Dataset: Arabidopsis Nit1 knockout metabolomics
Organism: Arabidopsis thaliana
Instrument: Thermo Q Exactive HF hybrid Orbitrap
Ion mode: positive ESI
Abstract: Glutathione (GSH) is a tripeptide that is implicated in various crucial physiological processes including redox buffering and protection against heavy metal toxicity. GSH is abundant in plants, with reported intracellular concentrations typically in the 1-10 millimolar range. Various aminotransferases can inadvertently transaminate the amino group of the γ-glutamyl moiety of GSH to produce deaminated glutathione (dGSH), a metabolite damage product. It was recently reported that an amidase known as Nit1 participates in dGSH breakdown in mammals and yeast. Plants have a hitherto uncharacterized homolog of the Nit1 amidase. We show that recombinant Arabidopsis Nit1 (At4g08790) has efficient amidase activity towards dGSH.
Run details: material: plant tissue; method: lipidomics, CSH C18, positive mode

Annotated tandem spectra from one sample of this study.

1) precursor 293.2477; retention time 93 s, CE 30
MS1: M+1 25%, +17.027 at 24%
81.0700:0.173 C6H9+
95.0856:0.261 C7H11+ loss of C12H22O2
109.1012:0.133 C8H13+ loss of C11H20O2
135.1172:0.135 C10H15+ loss of C9H18O2
149.1329:0.106 C11H17+ loss of C8H16O2
201.1639:0.160
231.2108:0.144 C17H27+ loss of C2H6O2
257.2266:1.000 C19H29+ loss of 2 H2O
275.2371:0.515 C19H31O+ loss of H2O
293.2467:0.148 C19H33O2+ (precursor)
Annotation: Likely formula C19H32O2 ([M+H]+, ion C19H33O2+).

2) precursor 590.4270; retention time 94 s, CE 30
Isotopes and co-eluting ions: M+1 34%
71.0857:0.299 C5H11+
85.1014:0.226 C6H13+
89.0598:1.000
121.0648:0.251 C8H9O+
133.0860:0.818
177.1122:0.225
247.2064:0.309 C17H27O+
291.2316:0.444 C19H31O2+
532.3370:0.308
573.3998:0.437 C31H57O9+ loss of NH3
Annotation: The ion is C31H60NO9+. Likely class: Phenol ethers.

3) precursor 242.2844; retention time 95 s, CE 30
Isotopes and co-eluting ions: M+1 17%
71.0857:0.148 C5H11+ loss of C11H25N
85.1013:0.124 C6H13+ loss of C10H23N
106.0652:0.064
120.8379:0.007
196.0792:0.010
198.0960:0.006
214.0892:0.009
218.0779:0.007
242.2844:1.000 C16H36N+ (precursor)
Annotation: The ion is C16H36N+. Likely class: Organonitrogen compounds.

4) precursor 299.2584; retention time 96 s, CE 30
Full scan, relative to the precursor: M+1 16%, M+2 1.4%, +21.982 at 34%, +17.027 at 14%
81.0700:0.665 C6H9+
83.0857:0.997 C6H11+
85.0648:0.216 C5H9O+
95.0858:0.747 C7H11+
97.1012:1.000 C7H13+
109.1013:0.748 C8H13+ loss of C10H22O3
111.1169:0.518 C8H15+ loss of C10H20O3
253.2525:0.216 C17H33O+ loss of CH2O2
263.2374:0.483 C18H31O+ loss of 2 H2O
299.2585:0.855 C18H35O3+ (precursor)
Annotation: The ion is C18H35O3+.

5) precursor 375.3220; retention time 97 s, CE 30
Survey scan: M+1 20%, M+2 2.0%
93.0699:0.200 C7H9+
97.1017:0.265 C7H13+
107.0860:0.235 C8H11+
109.1012:1.000 C8H13+
121.1014:0.194
125.0966:0.326 C8H13O+
155.1069:0.251 C9H15O2+
172.1338:0.326 C9H18NO2+
173.1177:0.886 C9H17O3+
219.1778:0.233
Annotation: Level 4: C20H43N2O4+.

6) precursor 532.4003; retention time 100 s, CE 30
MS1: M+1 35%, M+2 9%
81.0700:0.085 C6H9+
109.1012:0.178 C8H13+
123.1173:0.186 C9H15+
151.1120:0.238 C10H15O+
187.1486:0.117 C14H19+
227.1798:0.535 C17H23+
295.2044:0.089
401.3197:0.202 C30H41+ loss of C2H13NO5
419.3310:1.000 C30H43O+ loss of C2H11NO4
437.3422:0.380 C30H45O2+ loss of C2H9NO3
Annotation: The ion is C32H54NO5+.

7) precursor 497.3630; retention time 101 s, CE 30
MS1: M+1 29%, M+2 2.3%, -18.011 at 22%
109.1011:0.382 C8H13+
123.1169:0.191 C9H15+
225.1641:0.178 C17H21+
227.1794:0.618 C17H23+
295.2072:0.277
355.2260:0.244
401.3218:0.320 C30H41+ loss of C2H8O4
419.3311:1.000 C30H43O+ loss of C2H6O3
437.3417:0.901 C30H45O2+ loss of C2H4O2
497.3606:0.281 C32H49O4+ (precursor)
Annotation: The ion is C32H49O4+.

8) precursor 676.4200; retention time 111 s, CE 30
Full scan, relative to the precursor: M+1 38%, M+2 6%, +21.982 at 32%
79.0544:0.060 C6H7+
81.0699:0.079 C6H9+
93.0698:0.098 C7H9+
95.0856:0.056 C7H11+
107.0854:0.065 C8H11+
121.1010:0.067
184.0731:0.118 C5H15NO4P+
389.2662:0.063
535.3996:1.000 C32H55O6+ loss of C2H8NO4P
Annotation: The ion is C34H63NO10P+.

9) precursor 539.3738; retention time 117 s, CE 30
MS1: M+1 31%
109.1014:0.482 C8H13+
121.1013:0.239
123.1170:0.262 C9H15+
151.1116:0.250 C10H15O+
227.1797:1.000 C17H23+
295.2060:0.325 C21H27O+
401.3211:0.762 C30H41+ loss of C4H10O5
419.3313:0.967 C30H43O+ loss of C4H8O4
461.3414:0.252 C32H45O2+ loss of C2H6O3
479.3524:0.501 C32H47O3+ loss of C2H4O2
Annotation: Tentative composition C34H51O5+.

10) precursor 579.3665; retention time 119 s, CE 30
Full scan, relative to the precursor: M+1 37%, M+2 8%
215.1418:0.016 C13H20NaO+
227.1808:0.036
441.3119:0.015
459.3235:0.077 C30H44NaO2+ loss of C4H8O4
501.3367:0.014 C34H45O3+ loss of H7NaO3
519.3452:0.309 C32H48NaO4+ loss of C2H4O2
579.3661:1.000 C34H52NaO6+ (precursor)
Annotation: Likely formula C34H52O6 ([M+Na]+, ion C34H52NaO6+).
Structure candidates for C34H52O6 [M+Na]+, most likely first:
CC(=O)OC1C=C2C(CCC(OC(C)=O)C2(C)C)C2(C=O)CCC3(C)C(C(C)CC=CC(C)(C)O)CCC3(C)C12 (22%)
not listed (78%)

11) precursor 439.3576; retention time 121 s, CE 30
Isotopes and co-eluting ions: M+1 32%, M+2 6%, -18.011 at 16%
109.1013:0.494 C8H13+
123.1169:0.459 C9H15+
151.1120:0.712 C10H15O+
187.1484:0.259 C14H19+
227.1436:0.293 C16H19O+
255.2110:0.663 C19H27+ loss of C11H20O2
273.2216:0.419 C19H29O+ loss of C11H18O
297.2222:0.381 C21H29O+ loss of C9H18O
403.3364:0.283 C30H43+ loss of 2 H2O
421.3469:1.000 C30H45O+ loss of H2O
Annotation: The ion is C30H47O2+.

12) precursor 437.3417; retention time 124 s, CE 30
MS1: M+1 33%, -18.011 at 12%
109.1014:0.519 C8H13+
123.1169:0.179 C9H15+
151.1120:0.254 C10H15O+
185.1331:0.166 C14H17+
193.1589:0.259 C13H21O+
271.2050:0.471 C19H27O+ loss of C11H18O
295.2063:0.150 C21H27O+ loss of C9H18O
313.2166:0.241 C21H29O2+ loss of C9H16
419.3318:1.000 C30H43O+ loss of H2O
437.3413:0.241 C30H45O2+ (precursor)
Annotation: The ion is C30H45O2+.

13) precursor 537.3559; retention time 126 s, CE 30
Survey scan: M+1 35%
233.1516:0.152 C13H22NaO2+
459.3242:0.131 C30H44NaO2+ loss of C2H6O3
477.3345:0.299 C30H46NaO3+ loss of C2H4O2
537.3557:1.000 C32H50NaO5+ (precursor)
Annotation: Likely formula C32H50O5 ([M+Na]+, ion C32H50NaO5+).
Structure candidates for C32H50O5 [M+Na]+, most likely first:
Alisol B 23-acetate, CC(=O)OC(CC(C)C1=C2CC(O)C3C4(C)CCC(=O)C(C)(C)C4CCC3(C)C2(C)CC1)C1OC1(C)C (34%)
Integracide B, C=C(CCC(C)C1CC=C2C3=C(C(O)C(OC(C)=O)C21C)C1(C)CC(O)C(O)C(C)(C)C1CC3)C(C)C (15%)
not listed (51%)

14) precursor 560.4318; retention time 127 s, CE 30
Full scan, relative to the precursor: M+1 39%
121.1015:0.145
123.1167:0.325 C9H15+
219.1395:0.139
225.1637:0.137 C17H21+
227.1796:0.729 C17H23+
229.1953:1.000 C17H25+
287.2006:0.421 C19H27O2+
401.3218:0.436
419.3307:0.916
479.3511:0.450
Annotation: Likely formula C34H54O5 ([M+NH4]+, ion C34H58NO5+).

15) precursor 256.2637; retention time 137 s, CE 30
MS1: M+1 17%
74.0601:0.007 C3H8NO+ loss of C13H26
88.0757:0.030 C4H10NO+ loss of C12H24
102.0915:0.021 C5H12NO+ loss of C11H22
116.1074:0.010 C6H14NO+ loss of C10H20
130.1224:0.007 C7H16NO+ loss of C9H18
256.2637:1.000 C16H34NO+ (precursor)
Annotation: Likely formula C16H33NO ([M+H]+, ion C16H34NO+). Likely class: Fatty Acyls.
Structure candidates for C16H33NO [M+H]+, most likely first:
Palmitamide, CCCCCCCCCCCCCCCC(N)=O (13%)
N-ethyltetradecanamide, CCCCCCCCCCCCCC(=O)NCC (6%)
N,N-dimethyltetradecanamide, CCCCCCCCCCCCCC(=O)N(C)C (3%)
not listed (78%)

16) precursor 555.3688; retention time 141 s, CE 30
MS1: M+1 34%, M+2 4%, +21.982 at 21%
109.1010:0.116 C8H13+
121.0650:0.126 C8H9O+
123.1172:0.129 C9H15+
149.0965:0.231 C10H13O+
151.1121:0.170 C10H15O+
201.1278:0.136 C14H17O+
243.1745:1.000 C17H23O+
313.2168:0.132 C21H29O2+
435.3267:0.250 C30H43O2+ loss of C4H8O4
495.3447:0.202
Annotation: Likely formula C34H50O6 ([M+H]+, ion C34H51O6+).

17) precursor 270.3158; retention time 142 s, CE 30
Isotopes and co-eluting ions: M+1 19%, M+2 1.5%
71.0857:0.139 C5H11+ loss of C13H29N
80.9479:0.007
85.1013:0.105 C6H13+ loss of C12H27N
219.8576:0.006
270.3157:1.000 C18H40N+ (precursor)
Annotation: The ion is C18H40N+. Likely class: Organonitrogen compounds.

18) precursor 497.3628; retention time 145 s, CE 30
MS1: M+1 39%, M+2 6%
109.1013:0.307 C8H13+
123.1169:0.120 C9H15+
151.1119:0.275 C10H15O+
243.1381:0.708 C16H19O2+
243.1736:0.116
269.1903:0.101 C19H25O+
271.2055:0.161 C19H27O+
285.2206:0.155
295.2058:0.114 C21H27O+
313.2164:1.000 C21H29O2+ loss of C11H20O2
Annotation: The ion is C32H49O4+.

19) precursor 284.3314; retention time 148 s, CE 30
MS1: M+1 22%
71.0794:0.007
71.0854:0.028 C5H11+
80.9476:0.005
85.1012:0.018 C6H13+ loss of C13H29N
284.3313:1.000 C19H42N+ (precursor)
Annotation: The ion is C19H42N+. Likely class: Organonitrogen compounds.

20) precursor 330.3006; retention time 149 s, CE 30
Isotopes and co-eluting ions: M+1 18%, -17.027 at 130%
80.9479:0.092
83.0855:0.070 C6H11+
85.1014:0.089 C6H13+
95.0857:0.073 C7H11+
97.1009:0.078 C7H13+
108.0482:0.057
109.1014:0.100 C8H13+
111.1166:0.068 C8H15+
113.0961:0.229 C7H13O+
299.2587:1.000 C18H35O3+ loss of CH5N
Annotation: The ion is C19H40NO3+.

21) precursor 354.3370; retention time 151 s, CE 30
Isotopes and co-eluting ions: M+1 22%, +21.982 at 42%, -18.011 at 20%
71.0856:0.347
81.0701:0.572 C6H9+
83.0856:0.819 C6H11+
95.0856:0.628 C7H11+
97.1014:1.000 C7H13+
109.1011:0.406 C8H13+
111.1169:0.598 C8H15+
123.1167:0.326 C9H15+
319.2995:0.663 C22H39O+ loss of H2O + NH3
354.3382:0.441 C22H44NO2+ (precursor)
Annotation: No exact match. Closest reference: a known compound, NCCCCCCCCCCCCCCCC(=O)C1CCCCC1 ([M+H]+ 338.3417), shifted by +15.9949 (+O). Ion C22H44NO2+, neutral C22H43NO2. The scaffold is a hypothesis.

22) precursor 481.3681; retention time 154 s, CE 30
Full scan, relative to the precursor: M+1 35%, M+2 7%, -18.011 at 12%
109.1012:0.652 C8H13+
123.1168:0.549 C9H15+
151.1120:0.709 C10H15O+
185.1326:0.374 C14H17+
187.1482:0.394 C14H19+
227.1433:0.985 C16H19O+
255.2110:1.000 C19H27+
297.2215:0.566 C21H29O+ loss of C11H20O2
403.3369:0.430 C30H43+ loss of C2H6O3
421.3469:0.274 C30H45O+ loss of C2H4O2
Annotation: Tentative composition C32H49O3+.

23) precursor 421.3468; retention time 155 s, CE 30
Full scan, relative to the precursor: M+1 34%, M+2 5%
109.1013:0.787 C8H13+
123.1169:0.430 C9H15+
151.1119:0.723 C10H15O+
185.1326:0.367 C14H17+
187.1482:0.544 C14H19+
227.1432:1.000 C16H19O+ loss of C14H26
253.1954:0.289 C19H25+ loss of C11H20O
255.2110:0.684 C19H27+ loss of C11H18O
297.2216:0.764 C21H29O+ loss of C9H16
421.3470:0.421 C30H45O+ (precursor)
Annotation: The ion is C30H45O+.

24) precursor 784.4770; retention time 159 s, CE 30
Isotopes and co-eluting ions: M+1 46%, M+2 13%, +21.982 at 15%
111.0443:0.084 C6H7O2+
137.0599:0.489 C8H9O2+
203.1799:0.081 C15H23+
231.1748:0.149 C16H23O+
249.1850:0.168 C16H25O2+
277.1802:1.000 C17H25O3+
295.1907:0.106 C17H27O4+
611.4310:0.821 C38H59O6+ loss of C3H12NO5P
643.4575:0.670 C39H63O7+ loss of C2H8NO4P
752.4498:0.082 C40H67NO10P+ loss of CH4O
Annotation: The ion is C41H71NO11P+. Likely class: Glycerophospholipids. This ion alone may not settle the call.

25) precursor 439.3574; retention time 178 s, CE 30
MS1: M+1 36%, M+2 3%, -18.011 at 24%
109.1013:0.306 C8H13+
123.1170:0.388 C9H15+
151.1120:0.663 C10H15O+
227.1436:0.234 C16H19O+
255.2101:0.572 C19H27+ loss of C11H20O2
273.2228:0.410
297.2221:0.308 C21H29O+ loss of C9H18O
403.3351:0.242
421.3463:1.000 C30H45O+ loss of H2O
439.3601:0.335 C30H47O2+ (precursor)
Annotation: The ion is C30H47O2+.

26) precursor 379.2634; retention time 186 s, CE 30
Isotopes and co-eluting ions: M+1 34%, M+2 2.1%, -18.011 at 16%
81.0699:0.427 C6H9+
95.0493:0.771 C6H7O+
105.0700:0.412 C8H9+
119.0856:0.435 C9H11+
131.0855:0.439 C10H11+
133.1013:0.583 C10H13+
145.1013:1.000 C11H13+
157.1014:0.484 C12H13+
161.0961:0.428 C11H13O+
241.1587:0.549 C17H21O+ loss of C9H14O
Annotation: The ion is C26H35O2+. Likely class: Prenol lipids.

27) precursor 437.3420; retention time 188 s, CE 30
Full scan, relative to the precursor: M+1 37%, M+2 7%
109.1012:0.140 C8H13+
121.1012:0.094
123.1169:0.324 C9H15+
165.1281:0.130 C11H17O+
175.1484:0.115 C13H19+
193.1588:0.274 C13H21O+
225.1637:0.139 C17H21+
227.1798:0.104 C17H23+
419.3310:0.370 C30H43O+ loss of H2O
437.3413:1.000 C30H45O2+ (precursor)
Annotation: The ion is C30H45O2+.

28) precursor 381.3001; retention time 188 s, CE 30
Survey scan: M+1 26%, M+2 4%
81.0700:0.220 C6H9+
83.0856:0.223 C6H11+
95.0856:0.264 C7H11+
97.1013:0.179 C7H13+
109.1013:0.155 C8H13+
121.1013:0.150
135.1168:0.135 C10H15+
247.2420:0.071 C18H31+ loss of C5H10O4
265.2527:0.150 C18H33O+ loss of C5H8O3
381.3000:1.000 C23H41O4+ (precursor)
Annotation: The ion is C23H41O4+. Likely class: Glycerolipids.

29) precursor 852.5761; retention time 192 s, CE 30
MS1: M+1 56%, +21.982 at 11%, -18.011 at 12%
86.0965:0.105 C5H12N+
125.0000:0.049 C2H6O4P+
184.0735:1.000 C5H15NO4P+
834.5645:0.107 C47H81NO9P+ loss of H2O
Annotation: The ion is C47H83NO10P+. Likely class: Glycerophospholipids.

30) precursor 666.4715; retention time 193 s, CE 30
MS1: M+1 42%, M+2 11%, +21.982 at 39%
71.0856:0.057 C5H11+
81.0700:0.063 C6H9+
83.0856:0.113 C6H11+
85.1013:0.054 C6H13+
95.0857:0.070 C7H11+
97.1013:0.055 C7H13+
149.1328:0.123 C11H17+
167.1432:0.094 C11H19O+
241.1800:0.155 C14H25O3+
525.4517:1.000 C32H61O5+ loss of C2H8NO4P
Annotation: The ion is C34H69NO9P+. Likely class: Glycerophospholipids.

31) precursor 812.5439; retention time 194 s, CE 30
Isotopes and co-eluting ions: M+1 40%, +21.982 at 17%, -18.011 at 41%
86.0965:0.085 C5H12N+
125.0000:0.045 C2H6O4P+
184.0735:1.000 C5H15NO4P+
Annotation: The ion is C44H79NO10P+. Likely class: Glycerophospholipids.

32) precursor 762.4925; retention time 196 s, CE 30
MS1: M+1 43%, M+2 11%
111.0442:0.099 C6H7O2+
137.0599:0.514 C8H9O2+
203.1796:0.092 C15H23+
231.1745:0.150 C16H23O+
249.1851:0.172 C16H25O2+
277.1802:1.000 C17H25O3+
295.1907:0.092 C17H27O4+
320.2218:0.082 C19H30NO3+
589.4467:0.712 C36H61O6+ loss of C3H12NO5P
621.4730:0.563 C37H65O7+ loss of C2H8NO4P
Annotation: The ion is C39H73NO11P+. Likely class: Glycerophospholipids. This ion alone may not settle the call.

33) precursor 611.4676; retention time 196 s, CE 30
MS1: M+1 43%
81.0700:0.247 C6H9+
93.0700:0.200 C7H9+
95.0857:0.261 C7H11+
119.0857:0.158 C9H11+
121.1013:0.167
133.1013:0.160 C10H13+
147.1169:0.172 C11H15+
259.2058:0.263 C18H27O+
335.2586:0.226 C21H35O3+
611.4675:1.000 C39H63O5+ (precursor)
Annotation: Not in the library, but it fragments like DG 36:6 offset by -2.0157 = -H2. Formula C39H62O5, [M+H]+. Suggests two fewer hydrogens (one more ring or double bond). Treat the relationship as a lead only.

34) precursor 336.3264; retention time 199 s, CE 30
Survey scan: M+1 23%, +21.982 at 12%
81.0700:0.494 C6H9+
83.0857:0.406 C6H11+
95.0856:0.598 C7H11+
97.1013:0.362 C7H13+
109.1013:0.420 C8H13+
121.1013:0.214
123.1169:0.234 C9H15+
301.2890:0.338 C22H37+ loss of H2O + NH3
319.2998:1.000 C22H39O+ loss of NH3
336.3264:0.744 C22H42NO+ (precursor)
Annotation: Likely formula C22H41NO ([M+H]+, ion C22H42NO+).

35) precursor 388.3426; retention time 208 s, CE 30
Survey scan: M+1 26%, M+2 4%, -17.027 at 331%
71.0857:0.139 C5H11+
101.0599:0.311 C5H9O2+
111.0442:0.504 C6H7O2+
129.0547:1.000 C6H9O3+
147.0653:0.638 C6H11O4+
216.8943:0.062
259.1917:0.063
Annotation: The ion is C22H46NO4+. Likely class: Fatty Acyls.

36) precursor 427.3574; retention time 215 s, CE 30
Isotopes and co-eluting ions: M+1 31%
71.0857:0.024 C5H11+
81.0700:0.062 C6H9+
83.0856:0.339 C6H11+
95.0857:0.017 C7H11+
97.1012:0.043 C7H13+
109.1013:0.016 C8H13+
184.0735:0.018
271.2062:0.019 C19H27O+ loss of C10H20O
409.3465:0.048 C29H45O+ loss of H2O
427.3572:1.000 C29H47O2+ (precursor)
Annotation: The ion is C29H47O2+. Likely class: Steroids and steroid derivatives.

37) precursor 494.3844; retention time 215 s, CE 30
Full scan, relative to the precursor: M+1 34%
71.0856:0.082 C5H11+
85.1013:0.066 C6H13+
95.0857:0.059 C7H11+
154.0864:0.053 C8H12NO2+
341.3053:1.000 C21H41O3+ loss of C8H11NO2
494.3849:0.162 C29H52NO5+ (precursor)
Annotation: Ion C29H52NO5+; neutral C29H51NO5, RDBE 5; structure open.

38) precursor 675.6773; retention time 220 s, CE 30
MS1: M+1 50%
81.0700:0.094 C6H9+
83.0856:0.171 C6H11+
95.0856:0.126 C7H11+
97.1013:0.167 C7H13+
109.1014:0.078 C8H13+
111.1169:0.088 C8H15+
135.1169:0.088 C10H15+
303.3048:0.137 C22H39+
321.3155:0.230 C22H41O+
338.3420:1.000 C22H44NO+
Annotation: The ion is C44H87N2O2+. Likely class: Fatty Acyls.
